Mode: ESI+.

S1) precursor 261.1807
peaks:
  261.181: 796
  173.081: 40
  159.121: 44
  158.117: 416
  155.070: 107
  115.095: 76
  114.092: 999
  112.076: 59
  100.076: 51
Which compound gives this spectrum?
Ion C12H25N2O4+, likely [M+H]+ of C12H24N2O4; structure open. Confidence 0.97. RT 1.3 min.
Assigned peaks: m/z 100.076 C5H10NO+; m/z 112.076 C6H10NO+; m/z 114.092 C6H12NO+; m/z 158.117 C8H16NO2+; m/z 261.181 C12H25N2O4+ precursor
Candidates for C12H24N2O4 [M+H]+, with the chance of each: [O-][N+]1(CCOCCN2CCOCC2)CCOCC1 (in silico) 0.12; other 0.88

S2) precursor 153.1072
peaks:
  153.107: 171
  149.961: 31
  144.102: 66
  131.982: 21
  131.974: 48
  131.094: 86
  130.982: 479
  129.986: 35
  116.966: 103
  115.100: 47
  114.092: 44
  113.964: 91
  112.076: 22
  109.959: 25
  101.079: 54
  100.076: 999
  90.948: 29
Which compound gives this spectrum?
Unknown. RT 1.0 min.

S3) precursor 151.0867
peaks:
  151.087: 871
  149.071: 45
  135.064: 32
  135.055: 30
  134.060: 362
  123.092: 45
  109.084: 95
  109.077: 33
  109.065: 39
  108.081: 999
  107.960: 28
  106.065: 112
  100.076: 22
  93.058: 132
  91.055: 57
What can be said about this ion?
Ion C8H11N2O+, likely [M+H]+ of C8H10N2O; structure open. Likely class: Benzene and substituted derivatives. Confidence 0.98. RT 1.8 min.
Assigned peaks: m/z 91.055 C7H7+; m/z 106.065 C7H8N+; m/z 108.081 C7H10N+; m/z 123.092 C7H11N2+; m/z 134.060 C8H8NO+; m/z 151.087 C8H11N2O+ precursor
Candidates for C8H10N2O [M+H]+, with the chance of each: (4-methylphenyl)urea, Cc1ccc(NC(N)=O)cc1 0.16; (3-methylphenyl)urea, Cc1cccc(NC(N)=O)c1 0.05; (2-methylphenyl)urea, Cc1ccccc1NC(N)=O 0.05; other 0.74

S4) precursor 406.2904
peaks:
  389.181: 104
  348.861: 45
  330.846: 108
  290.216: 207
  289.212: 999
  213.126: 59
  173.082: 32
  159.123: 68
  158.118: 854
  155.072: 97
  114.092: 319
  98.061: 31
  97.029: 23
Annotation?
No annotation. RT 0.6 min.

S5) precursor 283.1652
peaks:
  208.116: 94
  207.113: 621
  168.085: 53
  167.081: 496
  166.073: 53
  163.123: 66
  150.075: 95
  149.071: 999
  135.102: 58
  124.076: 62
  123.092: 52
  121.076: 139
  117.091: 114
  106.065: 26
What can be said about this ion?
Ion C14H23N2O4+, likely [M+H]+ of C14H22N2O4; structure open. Likely class: Benzene and substituted derivatives. Confidence 0.99. RT 2.3 min.
Assigned peaks: m/z 117.091 C6H13O2+; m/z 121.076 C7H9N2+; m/z 123.092 C7H11N2+; m/z 124.076 C7H10NO+; m/z 135.102 C6H15O3+; m/z 149.071 C8H9N2O+; m/z 163.123 C10H15N2+; m/z 167.081 C8H11N2O2+; m/z 207.113 C11H15N2O2+

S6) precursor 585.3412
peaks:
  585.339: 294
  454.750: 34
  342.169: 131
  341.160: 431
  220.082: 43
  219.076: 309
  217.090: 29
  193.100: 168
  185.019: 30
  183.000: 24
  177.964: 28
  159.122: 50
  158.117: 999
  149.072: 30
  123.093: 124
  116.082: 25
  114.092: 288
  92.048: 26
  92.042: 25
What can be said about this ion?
Unknown. RT 1.5 min.

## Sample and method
Organism or sample type: Homo sapiens
Mass spectrometer: Q Exactive
Preparation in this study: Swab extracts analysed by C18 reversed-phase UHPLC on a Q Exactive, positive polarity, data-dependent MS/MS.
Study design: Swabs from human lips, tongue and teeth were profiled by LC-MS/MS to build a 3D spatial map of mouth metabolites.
Material: mouth swab
Method: C18 RP-UHPLC, Q Exactive, positive mode
Title: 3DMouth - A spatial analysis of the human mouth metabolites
Keywords: Human, Swab, Mouth, Teeth
Repository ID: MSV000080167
